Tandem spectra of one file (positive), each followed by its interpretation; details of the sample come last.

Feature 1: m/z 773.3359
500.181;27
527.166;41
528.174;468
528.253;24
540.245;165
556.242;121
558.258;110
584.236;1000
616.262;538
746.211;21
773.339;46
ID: Unknown. Elutes at 5.8 min.

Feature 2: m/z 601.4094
73.029;96 <C3H5O2+>
85.029;189 <C4H5O2+>
95.086;183 <C7H11+>
109.101;443 <C8H13+>
121.101;128 <C9H13+>
123.117;142
127.112;633 <C8H15O+>
135.117;109 <C10H15+>
141.127;113 <C9H17O+>
145.049;124 <C6H9O4+>
147.117;117 <C11H15+>
149.132;108 <C11H17+>
159.117;114 <C12H15+>
161.132;152 <C12H17+>
173.133;157 <C13H17+>
175.148;114 <C13H19+>
185.132;249 <C14H17+>
187.148;190 <C14H19+>
199.148;122 <C15H19+>
201.164;161 <C15H21+>
213.163;101 <C16H21+>
227.179;91 <C17H23+>
253.195;132 <C19H25+>
403.336;121 <C30H43+>
421.346;1000 <C30H45O+>
439.357;524 <C30H47O2+>
583.399;327 <C36H55O6+>
601.409;214 <C36H57O7+ (precursor)>
ID: The ion is C36H57O7+. Elutes at 5.8 min.

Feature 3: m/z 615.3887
71.050;61 <C4H7O+>
73.029;51 <C3H5O2+>
85.029;131 <C4H5O2+>
95.086;71 <C7H11+>
107.086;59 <C8H11+>
109.101;173 <C8H13+>
121.101;62 <C9H13+>
123.117;79
127.112;587 <C8H15O+>
141.127;65 <C9H17O+>
147.117;52 <C11H15+>
161.132;55 <C12H17+>
173.132;59 <C13H17+>
249.163;62 <C19H21+>
267.173;57
289.053;142
327.233;62 <C22H31O2+>
349.271;235
367.284;158 <C22H39O4+>
407.334;133 <C29H43O+>
417.315;166 <C30H41O+>
421.344;51
425.342;65 <C29H45O2+>
435.325;343 <C30H43O2+>
453.336;392 <C30H45O3+>
511.324;1000 <C35H43O3+>
571.346;319
597.375;76
ID: The ion is C36H55O8+. Elutes at 5.8 min.

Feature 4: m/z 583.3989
85.029;131 <C4H5O2+>
95.086;139 <C7H11+>
109.101;309 <C8H13+>
121.101;89 <C9H13+>
123.117;109
127.112;439 <C8H15O+>
131.086;74 <C10H11+>
135.117;70 <C10H15+>
145.049;103 <C6H9O4+>
145.101;87 <C11H13+>
147.117;79 <C11H15+>
149.132;108 <C11H17+>
159.117;82 <C12H15+>
161.132;112 <C12H17+>
171.117;98 <C13H15+>
173.132;189 <C13H17+>
175.148;87 <C13H19+>
185.132;336 <C14H17+>
187.148;206 <C14H19+>
199.148;150 <C15H19+>
201.164;152 <C15H21+>
213.163;82 <C16H21+>
253.195;130 <C19H25+>
295.242;80 <C22H31+>
403.336;153 <C30H43+>
421.346;772 <C30H45O+>
565.390;78 <C36H53O5+>
583.399;1000 <C36H55O6+ (precursor)>
ID: The ion is C36H55O6+. Elutes at 5.8 min.

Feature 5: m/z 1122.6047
85.029;75 <C4H5O2+>
95.086;73 <C7H11+>
97.029;139 <C5H5O2+>
109.101;275 <C8H13+>
115.039;111 <C5H7O3+>
123.117;106
127.112;191 <C8H15O+>
145.049;89 <C6H9O4+>
161.133;58 <C12H17+>
173.132;52 <C13H17+>
185.132;111 <C14H17+>
187.148;72 <C14H19+>
199.147;73
201.164;95 <C15H21+>
215.180;52 <C16H23+>
217.195;59 <C16H25+>
295.241;60 <C22H31+>
403.335;258 <C30H43+>
421.346;1000 <C30H45O+>
439.357;605 <C30H47O2+>
449.342;98 <C31H45O2+>
457.367;103 <C30H49O3+>
467.352;218 <C31H47O3+>
485.363;193 <C31H49O4+>
545.385;57
565.389;112
583.399;320
601.409;70
ID: Ion C54H92NO23+, likely [M+NH4]+ of C54H88O23; structure open. Elutes at 5.8 min.

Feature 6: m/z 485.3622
69.071;159 <C5H9+>
81.070;141 <C6H9+>
95.086;367 <C7H11+>
107.086;157 <C8H11+>
109.101;1000 <C8H13+>
121.101;220 <C9H13+>
123.117;589
127.112;519 <C8H15O+>
135.117;176 <C10H15+>
145.101;136 <C11H13+>
147.117;217 <C11H15+>
149.133;166 <C11H17+>
159.117;136 <C12H15+>
161.132;201 <C12H17+>
171.117;167
173.133;177 <C13H17+>
185.132;272 <C14H17+>
187.148;167 <C14H19+>
199.148;229 <C15H19+>
201.163;148 <C15H21+>
217.194;141
227.180;139 <C17H23+>
403.336;163
421.346;648
439.357;387 <C30H47O2+>
449.341;174 <C31H45O2+>
467.352;674 <C31H47O3+>
485.363;626 <C31H49O4+ (precursor)>
ID: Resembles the [M+H]+ spectrum of Elemonic acid (CC(C)=CCCC(C(=O)O)C1CCC2(C)C3=C(CCC12C)C1(C)CCC(=O)C(C)(C)C1CC3, m/z 455.3520); the precursor differs by +CH2O. Formula C31H48O4, [M+H]+. The link is tentative. Possibly an in-source product of scan 5. Elutes at 5.9 min.

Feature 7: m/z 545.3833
67.055;101 <C5H7+>
81.071;72 <C6H9+>
95.086;186 <C7H11+>
107.086;102 <C8H11+>
109.102;1000 <C8H13+>
121.101;100 <C9H13+>
123.117;260
127.112;136 <C8H15O+>
133.101;61 <C10H13+>
135.117;83 <C10H15+>
147.117;97 <C11H15+>
149.133;87 <C11H17+>
159.117;78 <C12H15+>
161.132;106 <C12H17+>
163.148;61 <C12H19+>
173.133;111 <C13H17+>
175.148;84 <C13H19+>
185.133;112 <C14H17+>
187.148;75 <C14H19+>
199.148;72 <C15H19+>
217.195;120 <C16H25+>
295.242;60 <C22H31+>
313.252;60 <C22H33O+>
403.335;172 <C30H43+>
421.347;337 <C30H45O+>
439.356;154 <C30H47O2+>
449.341;101 <C31H45O2+>
467.351;76
ID: The ion is C33H53O6+. Elutes at 5.9 min.

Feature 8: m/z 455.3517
95.086;35 <C7H11+>
107.086;17 <C8H11+>
109.101;37 <C8H13+>
121.101;19 <C9H13+>
123.117;33
127.112;71 <C8H15O+>
135.117;15 <C10H15+>
141.128;22 <C9H17O+>
143.107;19 <C8H15O2+>
147.117;25 <C11H15+>
149.132;15 <C11H17+>
159.117;19 <C12H15+>
161.132;23 <C12H17+>
173.133;21 <C13H17+>
175.148;20 <C13H19+>
185.132;28 <C14H17+>
187.148;22 <C14H19+>
189.164;15 <C14H21+>
199.149;20 <C15H19+>
201.164;19 <C15H21+>
243.174;19 <C17H23O+>
249.185;17 <C16H25O2+>
261.185;17 <C17H25O2+>
401.319;18 <C30H41+>
419.330;104 <C30H43O+>
425.341;34 <C29H45O2+>
437.341;290 <C30H45O2+>
455.351;1000 <C30H47O3+ (precursor)>
ID: The ion is C30H47O3+. Elutes at 5.9 min.

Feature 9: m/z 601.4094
71.050;101 <C4H7O+>
73.029;100 <C3H5O2+>
85.029;199 <C4H5O2+>
95.086;159 <C7H11+>
109.101;436 <C8H13+>
121.101;126 <C9H13+>
123.117;150
127.112;479 <C8H15O+>
145.050;130 <C6H9O4+>
147.117;134 <C11H15+>
149.133;106 <C11H17+>
159.117;96 <C12H15+>
161.132;124 <C12H17+>
163.148;108 <C12H19+>
171.116;101
173.133;183 <C13H17+>
185.132;219 <C14H17+>
187.148;185 <C14H19+>
189.164;108 <C14H21+>
199.148;105 <C15H19+>
201.164;131 <C15H21+>
253.195;107 <C19H25+>
403.335;134 <C30H43+>
421.347;1000 <C30H45O+>
439.357;484 <C30H47O2+>
467.352;98 <C31H47O3+>
583.399;265 <C36H55O6+>
601.406;224 <C36H57O7+ (precursor)>
ID: The ion is C36H57O7+. Elutes at 5.9 min.

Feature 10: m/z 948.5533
95.086;57 <C7H11+>
97.029;64 <C5H5O2+>
109.101;166 <C8H13+>
115.039;55 <C5H7O3+>
123.117;118
127.112;245 <C8H15O+>
141.127;56 <C9H17O+>
143.107;63 <C8H15O2+>
159.117;44 <C12H15+>
161.132;48 <C12H17+>
171.117;46 <C13H15+>
173.133;43 <C13H17+>
185.133;99 <C14H17+>
187.148;49 <C14H19+>
199.148;57 <C15H19+>
201.164;57 <C15H21+>
217.159;43 <C15H21O+>
227.179;46 <C17H23+>
245.190;55 <C17H25O+>
295.242;43 <C22H31+>
299.237;70 <C21H31O+>
403.336;117 <C30H43+>
421.346;1000 <C30H45O+>
439.357;991 <C30H47O2+>
457.367;351 <C30H49O3+>
553.389;60
571.399;307 <C35H55O6+>
589.409;74 <C35H57O7+>
ID: Ion C47H82NO18+, likely [M+NH4]+ of C47H78O18; structure open. Likely class: Steroids and steroid derivatives. Elutes at 5.9 min.

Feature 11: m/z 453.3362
71.050;45 <C4H7O+>
95.086;125 <C7H11+>
107.086;67 <C8H11+>
109.101;162 <C8H13+>
121.101;84 <C9H13+>
123.117;71
127.112;354 <C8H15O+>
135.117;51 <C10H15+>
141.127;52 <C9H17O+>
145.101;48 <C11H13+>
147.117;53 <C11H15+>
157.101;46 <C12H13+>
159.117;58 <C12H15+>
163.148;69 <C12H19+>
173.132;56 <C13H17+>
215.179;55 <C16H23+>
239.180;46 <C18H23+>
267.174;71 <C19H23O+>
267.210;78 <C20H27+>
269.226;49 <C20H29+>
285.185;51 <C19H25O2+>
389.322;106 <C29H41+>
397.272;56
399.304;45 <C30H39+>
407.332;195 <C29H43O+>
417.315;213 <C30H41O+>
435.326;490 <C30H43O2+>
453.336;1000 <C30H45O3+ (precursor)>
ID: The ion is C30H45O3+. Likely class: Steroids and steroid derivatives. Elutes at 5.9 min.

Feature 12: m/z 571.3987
71.050;51 <C4H7O+>
73.029;81 <C3H5O2+>
95.086;81 <C7H11+>
97.029;48 <C5H5O2+>
109.101;195 <C8H13+>
115.039;112 <C5H7O3+>
121.101;49 <C9H13+>
123.117;66
127.112;353 <C8H15O+>
135.117;53 <C10H15+>
145.101;47 <C11H13+>
147.117;51 <C11H15+>
149.132;61 <C11H17+>
159.117;49 <C12H15+>
161.132;70 <C12H17+>
163.148;47 <C12H19+>
173.132;105 <C13H17+>
175.148;52 <C13H19+>
185.132;176 <C14H17+>
187.148;107 <C14H19+>
199.148;73 <C15H19+>
201.164;84 <C15H21+>
253.195;79 <C19H25+>
403.336;65 <C30H43+>
421.346;799 <C30H45O+>
439.357;135 <C30H47O2+>
553.390;85 <C35H53O5+>
571.400;1000 <C35H55O6+ (precursor)>
ID: The ion is C35H55O6+. Elutes at 5.9 min.

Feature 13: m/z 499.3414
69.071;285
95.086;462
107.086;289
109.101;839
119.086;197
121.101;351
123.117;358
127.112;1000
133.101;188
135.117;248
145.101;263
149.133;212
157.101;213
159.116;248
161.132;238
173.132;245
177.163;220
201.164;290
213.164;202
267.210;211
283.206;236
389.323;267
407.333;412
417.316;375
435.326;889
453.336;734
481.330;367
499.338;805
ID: No confident match or formula. Elutes at 5.9 min.

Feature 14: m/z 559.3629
67.055;90 <C5H7+>
69.071;92 <C5H9+>
81.070;121 <C6H9+>
95.086;246 <C7H11+>
107.086;107 <C8H11+>
109.101;1000 <C8H13+>
121.101;147 <C9H13+>
123.117;128
127.112;211 <C8H15O+>
135.117;93 <C10H15+>
137.132;72 <C10H17+>
145.101;98 <C11H13+>
147.117;72 <C11H15+>
149.132;77 <C11H17+>
159.117;108 <C12H15+>
163.148;81 <C12H19+>
171.117;82 <C13H15+>
173.133;90 <C13H17+>
199.148;75 <C15H19+>
211.148;76 <C16H19+>
213.164;95 <C16H21+>
225.164;77 <C17H21+>
267.210;118 <C20H27+>
389.321;164 <C29H41+>
407.332;199 <C29H43O+>
417.316;235 <C30H41O+>
435.326;330 <C30H43O2+>
453.336;193 <C30H45O3+>
ID: The ion is C33H51O7+. Elutes at 5.9 min.

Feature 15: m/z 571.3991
73.029;99 <C3H5O2+>
95.086;100 <C7H11+>
97.029;57 <C5H5O2+>
109.101;198 <C8H13+>
115.039;80 <C5H7O3+>
121.101;53 <C9H13+>
123.117;65
127.112;356 <C8H15O+>
147.117;64 <C11H15+>
149.132;60 <C11H17+>
159.117;67 <C12H15+>
161.132;82 <C12H17+>
171.117;67 <C13H15+>
173.132;141 <C13H17+>
175.148;51 <C13H19+>
185.132;159 <C14H17+>
187.148;141 <C14H19+>
199.148;106 <C15H19+>
201.164;97 <C15H21+>
239.180;58 <C18H23+>
253.194;75
295.241;51
403.335;68 <C30H43+>
419.332;51 <C30H43O+>
421.346;832 <C30H45O+>
439.357;120 <C30H47O2+>
553.391;91 <C35H53O5+>
571.401;1000 <C35H55O6+ (precursor)>
ID: The ion is C35H55O6+. Elutes at 5.9 min.

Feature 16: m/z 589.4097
71.050;84 <C4H7O+>
73.029;115 <C3H5O2+>
95.086;149 <C7H11+>
109.102;225 <C8H13+>
115.039;99 <C5H7O3+>
121.102;109 <C9H13+>
123.117;95
127.112;510 <C8H15O+>
141.127;83 <C9H17O+>
147.117;102 <C11H15+>
159.117;82 <C12H15+>
161.132;90 <C12H17+>
163.148;87 <C12H19+>
173.133;124 <C13H17+>
175.148;93 <C13H19+>
185.133;135 <C14H17+>
187.148;168 <C14H19+>
199.148;87 <C15H19+>
201.164;109 <C15H21+>
213.163;82 <C16H21+>
227.179;103 <C17H23+>
245.191;99 <C17H25O+>
253.195;137 <C19H25+>
421.346;984 <C30H45O+>
439.357;1000 <C30H47O2+>
457.369;212 <C30H49O3+>
571.400;155 <C35H55O6+>
589.416;182 <C35H57O7+ (precursor)>
ID: The ion is C35H57O7+. Elutes at 5.9 min.

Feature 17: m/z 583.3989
85.029;177 <C4H5O2+>
95.086;131 <C7H11+>
107.086;75 <C8H11+>
109.101;331 <C8H13+>
123.117;120
127.112;501 <C8H15O+>
145.050;120 <C6H9O4+>
145.101;89 <C11H13+>
147.117;114 <C11H15+>
149.132;107 <C11H17+>
159.117;123 <C12H15+>
161.133;111 <C12H17+>
173.132;255 <C13H17+>
175.148;126 <C13H19+>
185.132;374 <C14H17+>
187.148;239 <C14H19+>
199.148;158 <C15H19+>
201.164;191 <C15H21+>
203.180;76 <C15H23+>
213.164;83 <C16H21+>
227.180;75 <C17H23+>
239.179;84
253.195;124 <C19H25+>
295.242;83 <C22H31+>
403.337;144 <C30H43+>
421.346;874 <C30H45O+>
565.393;101 <C36H53O5+>
583.400;1000 <C36H55O6+ (precursor)>
ID: The ion is C36H55O6+. Elutes at 5.9 min.

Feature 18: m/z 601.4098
85.029;209 <C4H5O2+>
95.086;214 <C7H11+>
107.086;111 <C8H11+>
109.101;489 <C8H13+>
121.102;151 <C9H13+>
123.117;137
127.112;683 <C8H15O+>
135.117;132 <C10H15+>
141.128;111 <C9H17O+>
145.050;110 <C6H9O4+>
145.101;119 <C11H13+>
147.117;115 <C11H15+>
149.133;139 <C11H17+>
159.117;129 <C12H15+>
161.132;153 <C12H17+>
173.132;194 <C13H17+>
185.132;295 <C14H17+>
187.148;212 <C14H19+>
199.148;157 <C15H19+>
201.164;174 <C15H21+>
213.164;106 <C16H21+>
253.194;149
295.242;106 <C22H31+>
403.336;145 <C30H43+>
421.346;1000 <C30H45O+>
439.357;606 <C30H47O2+>
583.400;292 <C36H55O6+>
601.409;248 <C36H57O7+ (precursor)>
ID: The ion is C36H57O7+. Elutes at 5.9 min.

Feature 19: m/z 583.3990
85.029;171 <C4H5O2+>
95.086;153 <C7H11+>
109.101;312 <C8H13+>
121.101;74 <C9H13+>
123.117;113
127.112;469 <C8H15O+>
131.086;165 <C10H11+>
135.117;70 <C10H15+>
145.050;91 <C6H9O4+>
145.101;72 <C11H13+>
147.117;70 <C11H15+>
149.133;103 <C11H17+>
159.117;135 <C12H15+>
161.133;121 <C12H17+>
171.117;99 <C13H15+>
173.132;406 <C13H17+>
175.148;107 <C13H19+>
185.132;404 <C14H17+>
187.148;257 <C14H19+>
199.148;149 <C15H19+>
201.164;164 <C15H21+>
213.164;86 <C16H21+>
227.179;72 <C17H23+>
239.179;87 <C18H23+>
253.195;158 <C19H25+>
403.336;111 <C30H43+>
421.346;936 <C30H45O+>
583.399;1000 <C36H55O6+ (precursor)>
ID: The ion is C36H55O6+. Elutes at 5.9 min.

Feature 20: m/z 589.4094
73.029;112 <C3H5O2+>
95.086;131 <C7H11+>
109.101;206 <C8H13+>
115.039;90 <C5H7O3+>
121.102;93 <C9H13+>
123.117;113
127.112;497 <C8H15O+>
145.101;70 <C11H13+>
147.117;77 <C11H15+>
149.132;82 <C11H17+>
159.117;94 <C12H15+>
161.132;84 <C12H17+>
173.133;104 <C13H17+>
175.148;86 <C13H19+>
185.132;152 <C14H17+>
187.148;157 <C14H19+>
199.148;89 <C15H19+>
201.164;119 <C15H21+>
227.179;83 <C17H23+>
239.178;73
253.195;115 <C19H25+>
295.242;78 <C22H31+>
403.336;85
421.346;871 <C30H45O+>
439.357;1000 <C30H47O2+>
457.368;176 <C30H49O3+>
571.399;147 <C35H55O6+>
589.413;153 <C35H57O7+ (precursor)>
ID: The ion is C35H57O7+. Elutes at 5.9 min.

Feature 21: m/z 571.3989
71.050;55 <C4H7O+>
73.029;113 <C3H5O2+>
95.086;109 <C7H11+>
97.029;78 <C5H5O2+>
109.101;241 <C8H13+>
115.039;123 <C5H7O3+>
121.101;75 <C9H13+>
123.117;67
127.112;442 <C8H15O+>
147.117;66 <C11H15+>
149.133;64 <C11H17+>
159.117;56 <C12H15+>
161.132;77 <C12H17+>
163.148;55 <C12H19+>
171.116;54 <C13H15+>
173.133;106 <C13H17+>
175.148;69 <C13H19+>
185.132;186 <C14H17+>
187.148;154 <C14H19+>
199.148;119 <C15H19+>
201.164;86 <C15H21+>
239.179;60 <C18H23+>
253.195;104 <C19H25+>
403.336;79 <C30H43+>
421.346;888 <C30H45O+>
439.357;163 <C30H47O2+>
553.389;81 <C35H53O5+>
571.401;1000 <C35H55O6+ (precursor)>
ID: The ion is C35H55O6+. Elutes at 5.9 min.

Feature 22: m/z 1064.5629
85.029;67 <C4H5O2+>
95.086;45 <C7H11+>
97.029;77 <C5H5O2+>
105.019;47 <C3H5O4+>
109.102;86 <C8H13+>
123.118;81
127.039;100 <C6H7O3+>
127.112;240 <C8H15O+>
159.117;46 <C12H15+>
173.133;65 <C13H17+>
185.132;96 <C14H17+>
199.148;114 <C15H19+>
213.040;55 <C9H9O6+>
219.049;82
231.050;54 <C9H11O7+>
253.195;53 <C19H25+>
267.209;51
295.242;47 <C22H31+>
299.237;58 <C21H31O+>
335.272;53
403.335;132 <C30H43+>
421.347;1000 <C30H45O+>
439.357;798 <C30H47O2+>
457.367;258 <C30H49O3+>
571.396;100
608.376;45
639.385;59
782.212;47
ID: Ion C51H86NO22+, likely [M+NH4]+ of C51H82O22; structure open. Likely class: Steroids and steroid derivatives. Elutes at 5.9 min.

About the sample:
Sample origin: Astragalus canadensis
Mass spectrometer: Orbitrap Fusion
Setting: botanical garden, adult live plants
Study: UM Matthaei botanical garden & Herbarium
Tags: Plant peptides
